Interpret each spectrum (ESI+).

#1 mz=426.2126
<8%	271.1333,313.1440 [C19H21O4+]
8-33%	104.1071,184.0736 [C9H12O4+•],299.1273 [C18H19O4+],317.1388 [C18H21O5+],331.1540 [C19H23O5+ (C2H9NO3 lost)],349.1648 [C19H25O6+ (C2H7NO2 lost)],359.1490 [C20H23O6+ (CH9NO2 lost)],363.1800 [C20H27O6+ (CH5NO2 lost)],377.1595 [C20H25O7+ (CH7NO lost)],391.1734,409.1862 [C21H29O8+ (NH3 lost)]
>33%	101.0598 [C5H9O2+]
C21H32NO8+; most likely C21H28O8 as [M+NH4]+. No structure assigned. RT 468 s.

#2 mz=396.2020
>33%	95.0856 [C7H11+],145.1015 [C11H13+],173.0960 [C12H13O+],185.0959 [C13H13O+],201.0914 [C13H13O2+],217.1227 [C14H17O2+],245.1174 [C15H17O3+],262.1440 [C15H20NO3+],276.1599 [C16H22NO3+],333.1700 [C19H25O5+ (CH5NO2 lost)],336.1820,347.1492 [C19H23O6+ (CH7NO lost)],361.1618,379.1750 [C20H27O7+ (NH3 lost)]
The ion is C20H30NO7+. RT 474 s.

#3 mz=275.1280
8-33%	83.0130 [C4H3O2+],113.0235 [C5H5O3+],155.0857 [C12H11+],159.0806 [C11H11O+],169.1013 [C13H13+],173.0963 [C12H13O+],183.0805 [C13H11O+ (C3H8O3 lost)],187.0757 [C12H11O2+ (C4H8O2 lost)],197.0963 [C14H13O+ (C2H6O3 lost)],201.0912 [C13H13O2+ (C3H6O2 lost)],215.1077 [C14H15O2+ (C2H4O2 lost)],215.1432,225.0912 [C15H13O2+ (CH6O2 lost)]
>33%	243.1019 [C15H15O3+ (CH4O lost)]
The ion is C16H19O4+. RT 461 s.

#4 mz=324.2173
<8%	95.0492 [C6H7O+],137.0963 [C9H13O+],231.1382 [C15H19O2+ (C3H11NO2 lost)],233.1175
8-33%	289.1797 [C18H25O3+ (H2O + NH3 lost)]
>33%	109.0650 [C7H9O+],109.1013 [C8H13+],151.0755 [C9H11O2+]
The ion is C18H30NO4+. RT 464 s.

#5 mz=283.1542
8-33%	83.0858 [C6H11+],85.0286 [C4H5O2+],109.0649 [C7H9O+],139.0756 [C8H11O2+],141.0547 [C7H9O3+],145.1014 [C11H13+],205.1227 [C13H17O2+ (C2H6O3 lost)],233.1178 [C14H17O3+ (CH6O2 lost)]
>33%	107.0857 [C8H11+],125.0963 [C8H13O+],149.0600 [C9H9O2+],165.0912 [C10H13O2+],181.1226 [C11H17O2+],223.1332 [C13H19O3+ (C2H4O2 lost)]
The ion is C15H23O5+. RT 468 s.

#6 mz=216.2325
8-33%	83.0857 [C6H11+],97.1014 [C7H13+],104.0707,216.2321 [C13H30NO+ (precursor)]
>33%	142.1592 [C9H20N+ (C4H10O lost)],198.2218 [C13H28N+ (H2O lost)]
C13H30NO+; most likely C13H29NO as [M+H]+. No structure assigned. RT 479 s.

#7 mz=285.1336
<8%	135.0805 [C9H11O+]
8-33%	105.0700 [C8H9+],147.0806 [C10H11O+],149.0964 [C10H13O+],151.0755 [C9H11O2+],165.0912 [C10H13O2+],175.0756 [C11H11O2+],207.1018 [C12H15O3+ (C2H6O3 lost)],221.0812 [C12H13O4+ (C2H8O2 lost)],239.0916 [C12H15O5+ (C2H6O lost)]
>33%	179.0705 [C10H11O3+],193.0862 [C11H13O3+ (C3H8O3 lost)],225.1124 [C12H17O4+ (C2H4O2 lost)],253.1074 [C13H17O5+ (CH4O lost)]
The ion is C14H21O6+. RT 480 s.

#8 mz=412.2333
<8%	215.1071 [C14H15O2+],395.1665
8-33%	87.0441 [C4H7O2+],257.1174,285.1122,303.1231,317.1386 [C18H21O5+ (C3H13NO2 lost)],335.1491 [C18H23O6+ (C3H11NO lost)],345.1342,345.1673,363.1438,377.1555,377.2019
>33%	145.0861 [C7H13O3+]
C21H34NO7+; most likely C21H30O7 as [M+NH4]+. No structure assigned. RT 461 s.

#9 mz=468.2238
8-33%	111.0443 [C6H7O2+],135.0810 [C9H11O+],195.1016 [C11H15O3+],207.0657 [C11H11O4+],337.1444 [C21H21O4+],355.1542 [C21H23O5+],373.1641 [C21H25O6+ (C2H9NO3 lost)]
>33%	203.0704 [C12H11O3+],273.1109,365.1390 [C22H21O5+],383.1487 [C22H23O6+ (CH11NO3 lost)],401.1582,419.1697 [C22H27O8+ (CH7NO lost)],433.1790
C23H34NO9+; most likely C23H30O9 as [M+NH4]+. No structure assigned. RT 480 s.

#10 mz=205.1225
<8%	91.0543 [C7H7+],119.0858 [C9H11+ (C4H6O2 lost)],145.0648 [C10H9O+ (C3H8O lost)],177.0910 [C11H13O2+ (C2H4 lost)]
8-33%	117.0701 [C9H9+ (C4H8O2 lost)],121.1012 [C9H13+ (C4H4O2 lost)],131.0858 [C10H11+ (C3H6O2 lost)],159.1173 [C12H15+ (CH2O2 lost)],163.1119 [C11H15O+ (C2H2O lost)],187.1120 [C13H15O+ (H2O lost)]
>33%	85.0286 [C4H5O2+],145.1013 [C11H13+ (C2H4O2 lost)],149.0600 [C9H9O2+ (C4H8 lost)],205.1225 [C13H17O2+ (precursor)]
The ion is C13H17O2+. RT 471 s.

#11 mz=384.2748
>33%	91.0544 [C7H7+],93.0701 [C7H9+],105.0701 [C8H9+],119.0857 [C9H11+],131.0858 [C10H11+],145.1015 [C11H13+],147.1170 [C11H15+],169.1011 [C13H13+],171.1169 [C13H15+],183.1169 [C14H15+],187.1121 [C13H15O+],205.1226 [C13H17O2+],299.2005 [C20H27O2+ (CH11NO3 lost)],335.1493
C21H38NO5+; most likely C21H34O5 as [M+NH4]+. No structure assigned. RT 479 s.

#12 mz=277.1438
<8%	111.0442 [C6H7O2+],131.0858 [C10H11+],199.1118 [C14H15O+ (C2H6O3 lost)]
8-33%	105.0700 [C8H9+],119.0855 [C9H11+],143.0856 [C11H11+],147.0806 [C10H11O+],157.1012 [C12H13+],161.0963 [C11H13O+],171.1382,175.1122 [C12H15O+],277.1436 [C16H21O4+ (precursor)]
>33%	217.1227 [C14H17O2+ (C2H4O2 lost)],245.1175 [C15H17O3+ (CH4O lost)]
The ion is C16H21O4+. RT 481 s.

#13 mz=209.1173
8-33%	79.0544 [C6H7+],83.0493 [C5H7O+],91.0543 [C7H7+],93.0700 [C7H9+],105.0700 [C8H9+],131.0856 [C10H11+ (C2H6O3 lost)],162.0677,195.1015 [C11H15O3+ (CH2 lost)],209.1169 [C12H17O3+ (precursor)]
>33%	107.0856 [C8H11+],121.1013 [C9H13+ (C3H4O3 lost)],135.0806 [C9H11O+ (C3H6O2 lost)],149.0963 [C10H13O+ (C2H4O2 lost)],177.0912 [C11H13O2+ (CH4O lost)]
The ion is C12H17O3+. RT 486 s.

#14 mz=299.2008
8-33%	91.0542 [C7H7+],93.0701 [C7H9+],95.0857 [C7H11+],107.0856 [C8H11+],119.0857 [C9H11+],129.0701 [C10H9+],131.0857 [C10H11+],133.1014 [C10H13+],143.0856 [C11H11+],157.1015 [C12H13+],169.1014 [C13H13+],171.1170 [C13H15+],182.0898
>33%	299.2012 [C20H27O2+ (precursor)]
The ion is C20H27O2+. RT 478 s.

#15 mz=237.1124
<8%	95.0493 [C6H7O+],117.0700 [C9H9+],131.0856 [C10H11+],137.0234 [C7H5O3+],137.0599 [C8H9O2+]
8-33%	81.0337 [C5H5O+],111.0442 [C6H7O2+],135.0806 [C9H11O+],149.0964 [C10H13O+ (C3H4O3 lost)]
>33%	123.0442 [C7H7O2+],163.0756 [C10H11O2+ (C3H6O2 lost)],177.0912 [C11H13O2+ (C2H4O2 lost)],205.0862 [C12H13O3+ (CH4O lost)],223.0968 [C12H15O4+ (CH2 lost)]
The ion is C13H17O4+. RT 466 s.

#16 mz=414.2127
>33%	93.0699 [C7H9+],107.0492 [C7H7O+],109.0649 [C7H9O+],245.1176,259.1333,273.1123,287.1277 [C17H19O4+],301.1445 [C18H21O4+],305.1386 [C17H21O5+],319.1543 [C18H23O5+ (C2H9NO3 lost)],333.1339 [C18H21O6+ (C2H11NO2 lost)],347.1496 [C19H23O6+ (CH9NO2 lost)],365.1600 [C19H25O7+ (CH7NO lost)],379.1750 [C20H27O7+ (H2O + NH3 lost)]
The ion is C20H32NO8+. RT 468 s.

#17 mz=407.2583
8-33%	93.0700 [C7H9+],105.0700 [C8H9+],107.0857 [C8H11+],119.0856 [C9H11+],131.0855 [C10H11+],143.0854 [C11H11+],145.1013 [C11H13+],157.1014 [C12H13+],161.0963 [C11H13O+],171.1170 [C13H15+],187.1120 [C13H15O+],199.1118 [C14H15O+]
>33%	95.0493 [C6H7O+],407.2574 [C27H35O3+ (precursor)]
Tentative composition C27H35O3+. RT 463 s.

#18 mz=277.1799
8-33%	107.0494 [C7H7O+],133.1012 [C10H13+],143.0857 [C11H11+],203.1063 [C13H15O2+ (C4H10O lost)]
>33%	91.0543 [C7H7+],111.0442 [C6H7O2+],119.0856 [C9H11+],121.0286 [C7H5O2+],161.0963 [C11H13O+],171.1383 [C10H19O2+],189.0906 [C12H13O2+ (C5H12O lost)],217.1222 [C14H17O2+ (C3H8O lost)],245.1177,277.1802 [C17H25O3+ (precursor)]
The ion is C17H25O3+. RT 484 s.

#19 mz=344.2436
>33%	81.0702 [C6H9+],91.0544 [C7H7+],93.0700 [C7H9+],107.0857 [C8H11+],113.0599 [C6H9O2+],119.0857 [C9H11+],131.0857 [C10H11+],133.1014 [C10H13+],135.0806 [C9H11O+],145.0861 [C7H13O3+],153.0914 [C9H13O2+],157.1015 [C12H13+],175.1121 [C12H15O+],227.1434 [C16H19O+]
The ion is C18H34NO5+. RT 477 s.

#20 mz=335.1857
8-33%	97.0285 [C5H5O2+],107.0855 [C8H11+],109.1014 [C8H13+],149.0599 [C9H9O2+],155.0706 [C8H11O3+],161.0967 [C11H13O+],173.0966 [C12H13O+],205.1225 [C13H17O2+],219.1016 [C13H15O3+],243.1386 [C16H19O2+ (C3H8O3 lost)],303.1587 [C18H23O4+ (CH4O lost)],317.1735
>33%	233.1176 [C14H17O3+],335.1846 [C19H27O5+ (precursor)]
The ion is C19H27O5+. RT 471 s.

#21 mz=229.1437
8-33%	95.0857 [C7H11+],97.0650 [C6H9O+],107.0856 [C8H11+],109.1013 [C8H13+],123.1170 [C9H15+],133.1013 [C10H13+ (C2H8O4 lost)],161.0963 [C11H13O+ (CH8O3 lost)],169.1225 [C10H17O2+ (C2H4O2 lost)],176.1518,179.1070 [C11H15O2+ (CH6O2 lost)],212.0658,229.1438 [C12H21O4+ (precursor)]
>33%	151.1120 [C10H15O+ (C2H6O3 lost)],211.1331 [C12H19O3+ (H2O lost)]
C12H21O4+; most likely C12H20O4 as [M+H]+. No structure assigned. RT 474 s.

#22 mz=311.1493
8-33%	159.0807 [C11H11O+],163.0754 [C10H11O2+],173.0965 [C12H13O+],177.0913 [C11H13O2+],191.1069 [C12H15O2+],209.1174 [C12H17O3+],219.1024 [C13H15O3+ (C3H8O3 lost)],247.0968 [C14H15O4+ (C2H8O2 lost)],279.1231 [C15H19O5+ (CH4O lost)]
>33%	87.0806 [C5H11O+],205.0863 [C12H13O3+],219.1379 [C14H19O2+ (C2H4O4 lost)],247.1334 [C15H19O3+ (CH2O2 + H2O lost)],251.1280 [C14H19O4+ (C2H4O2 lost)]
C16H23O6+; most likely C16H22O6 as [M+H]+. No structure assigned. RT 464 s.
Chance of each structure for C16H22O6 [M+H]+: COC(=O)CCc1oc(CCCC(C)=O)c(C)c1C(=O)OC (0.15) | trimethyl 6,7-dimethylidenecyclooctane-1,1,4-tricarboxylate, C=C1CC(C(=O)OC)CCC(C(=O)OC)(C(=O)OC)CC1=C (0.03) | something else (0.82)

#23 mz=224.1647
<8%	93.0701 [C7H9+],107.0857 [C8H11+],108.0891,121.0648 [C8H9O+],125.0960 [C8H13O+ (C5H9NO lost)],150.0909 [C9H12NO+ (C4H10O lost)],155.9747,165.0550,178.1229 [C11H16NO+ (C2H6O lost)],182.1260
8-33%	126.0996,164.1069 [C10H14NO+ (C3H8O lost)]
>33%	206.1543 [C13H20NO+ (H2O lost)],224.1647 [C13H22NO2+ (precursor)]
C13H22NO2+; most likely C13H21NO2 as [M+H]+. No structure assigned. RT 472 s.

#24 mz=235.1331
<8%	105.0699 [C8H9+],133.0651 [C9H9O+],147.1170 [C11H15+ (C3H4O3 lost)],161.0596 [C10H9O2+ (C4H10O lost)]
8-33%	119.0858 [C9H11+],133.1014 [C10H13+],147.0807 [C10H11O+ (C4H8O2 lost)],161.0964 [C11H13O+ (C3H6O2 lost)],175.0759 [C11H11O2+ (C3H8O lost)],175.1119 [C12H15O+ (C2H4O2 lost)],203.1068 [C13H15O2+ (CH4O lost)]
>33%	189.1277 [C13H17O+ (CH2O2 lost)],217.1227 [C14H17O2+ (H2O lost)],235.1329 [C14H19O3+ (precursor)]
The ion is C14H19O3+. RT 469 s.

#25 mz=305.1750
8-33%	109.0649 [C7H9O+],151.0756 [C9H11O2+],161.0965 [C11H13O+],163.0756 [C10H11O2+],167.0857 [C13H11+],185.0964 [C13H13O+],189.1273 [C13H17O+],205.1226 [C13H17O2+],213.0913,231.1021 [C14H15O3+ (C4H10O lost)],245.1166 [C15H17O3+ (C3H8O lost)],247.1331 [C15H19O3+ (C3H6O lost)],287.1642 [C18H23O3+ (H2O lost)]
>33%	305.1748 [C18H25O4+ (precursor)]
The ion is C18H25O4+. RT 473 s.

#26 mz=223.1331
8-33%	83.0858 [C6H11+],97.0285 [C5H5O2+],109.1013 [C8H13+],149.0236,163.0756 [C10H11O2+ (C3H8O lost)],163.1119 [C11H15O+ (C2H4O2 lost)],165.0912 [C10H13O2+ (C3H6O lost)],191.0705,191.1069 [C12H15O2+ (CH4O lost)],205.1221 [C13H17O2+ (H2O lost)]
>33%	107.0857 [C8H11+],125.0963 [C8H13O+ (C5H6O2 lost)],181.1225 [C11H17O2+ (C2H2O lost)],223.1329 [C13H19O3+ (precursor)]
The ion is C13H19O3+. RT 470 s.

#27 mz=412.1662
<8%	91.0544 [C7H7+ benzyl/tropylium],261.1024 [C17H13N2O+ (piece *c1ncc(-c2ccc(O)cc2)nc1Cc1ccccc1)]
8-33%	200.0820 [C11H10N3O+],288.1134 [C18H14N3O+]
>33%	107.0493 [C7H7O+ hydroxybenzyl],278.1292 [C17H16N3O+],412.1659 [C25H22N3O3+ (precursor)]
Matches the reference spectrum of Coelenteramide. Formula C25H21N3O3, ion [M+H]+, structure OC(Cc1ccc(O)cc1)=Nc1ncc(-c2ccc(O)cc2)nc1Cc1ccccc1. RT 467 s.

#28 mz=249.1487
8-33%	107.0493 [C7H7O+],145.1012 [C11H13+],185.1326 [C14H17+ (CH2O2 + H2O lost)],203.1436 [C14H19O+ (CH2O2 lost)],217.0860
>33%	133.1012 [C10H13+],151.0756 [C9H11O2+ (C6H10O lost)],175.0754 [C11H11O2+ (C4H10O lost)],189.0910 [C12H13O2+ (C3H8O lost)],189.1275 [C13H17O+ (C2H4O2 lost)],213.1275 [C15H17O+ (2 H2O lost)],221.1539 [C14H21O2+ (CO lost)],231.1382 [C15H19O2+ (H2O lost)],249.1485 [C15H21O3+ (precursor)]
The ion is C15H21O3+. RT 486 s.

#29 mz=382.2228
8-33%	95.0858 [C7H11+],139.0756 [C8H11O2+],147.1171 [C11H15+],217.1224 [C14H17O2+],245.1169,273.1852 [C18H25O2+],287.1643 [C18H23O3+ (C2H9NO3 lost)],291.1949 [C18H27O3+ (C2H5NO3 lost)],301.1797 [C19H25O3+ (CH7NO3 lost)],305.1387 [C17H21O5+ (C3H11NO lost)],319.1908 [C19H27O4+ (CH5NO2 lost)],329.1745 [C20H25O4+ (2 H2O + NH3 lost)]
>33%	347.1859 [C20H27O5+ (H2O + NH3 lost)],365.1973 [C20H29O6+ (NH3 lost)]
C20H32NO6+; most likely C20H28O6 as [M+NH4]+. No structure assigned. RT 475 s.

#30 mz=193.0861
<8%	123.0805 [C8H11O+ (C3H2O2 lost)],133.1013,151.0757 [C9H11O2+ (C2H2O lost)],165.0914 [C10H13O2+ (CO lost)],179.0705 [C10H11O3+ (CH2 lost)]
8-33%	91.0543 [C7H7+],193.0857 [C11H13O3+ (precursor)]
>33%	105.0701 [C8H9+ (C3H4O3 lost)],119.0494 [C8H7O+ (C3H6O2 lost)],120.0527,133.0650 [C9H9O+ (C2H4O2 lost)],161.0600 [C10H9O2+ (CH4O lost)]
The ion is C11H13O3+. RT 462 s.

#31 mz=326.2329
8-33%	135.0803 [C9H11O+],171.1170 [C13H15+],173.0961 [C12H13O+],213.1278 [C15H17O+],249.1117,259.1337,277.1074,277.1445,291.1591,309.1330,309.1699
>33%	185.1328,245.1539 [C16H21O2+ (C2H11NO2 lost)],277.1801 [C17H25O3+ (CH7NO lost)]
The ion is C18H32NO4+. RT 460 s.

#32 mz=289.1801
<8%	213.1281 [C15H17O+ (C3H8O2 lost)],233.1175 [C14H17O3+ (C4H8 lost)],271.1700 [C18H23O2+ (H2O lost)]
8-33%	85.0650 [C5H9O+],95.0493 [C6H7O+],109.1014 [C8H13+],137.0962 [C9H13O+],147.0807 [C10H11O+],175.0756 [C11H11O2+],203.1434 [C14H19O+ (C4H6O2 lost)],231.1384 [C15H19O2+ (C3H6O lost)]
>33%	109.0650 [C7H9O+],151.0756 [C9H11O2+],289.1806 [C18H25O3+ (precursor)]
The ion is C18H25O3+. RT 464 s.

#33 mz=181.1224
<8%	81.0702 [C6H9+],93.0700 [C7H9+ (C4H8O2 lost)],95.0857 [C7H11+ (C4H6O2 lost)],107.0493 [C7H7O+ (C4H10O lost)],121.0649 [C8H9O+ (C3H8O lost)],121.1013 [C9H13+ (C2H4O2 lost)],123.0805 [C8H11O+ (C3H6O lost)],125.0600 [C7H9O2+ (C4H8 lost)],139.0755 [C8H11O2+ (C3H6 lost)],145.1013 [C11H13+ (2 H2O lost)]
8-33%	107.0856 [C8H11+ (C3H6O2 lost)],135.1169 [C10H15+ (CH2O2 lost)],163.1119 [C11H15O+ (H2O lost)]
>33%	181.1225 [C11H17O2+ (precursor)]
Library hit: Dihydroactinidiolide; C11H16O2; [M+H]+; CC1(C)CCCC2(C)OC(=O)C=C12. RT 465 s.

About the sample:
Source given for the study: Ocean Environmental Samples
Mass spectrometer: Q Exactive
Sample: method: Q Exactive
Dataset: 220420 EcoHABMBARI0421 EnvMetabOrbi
MassIVE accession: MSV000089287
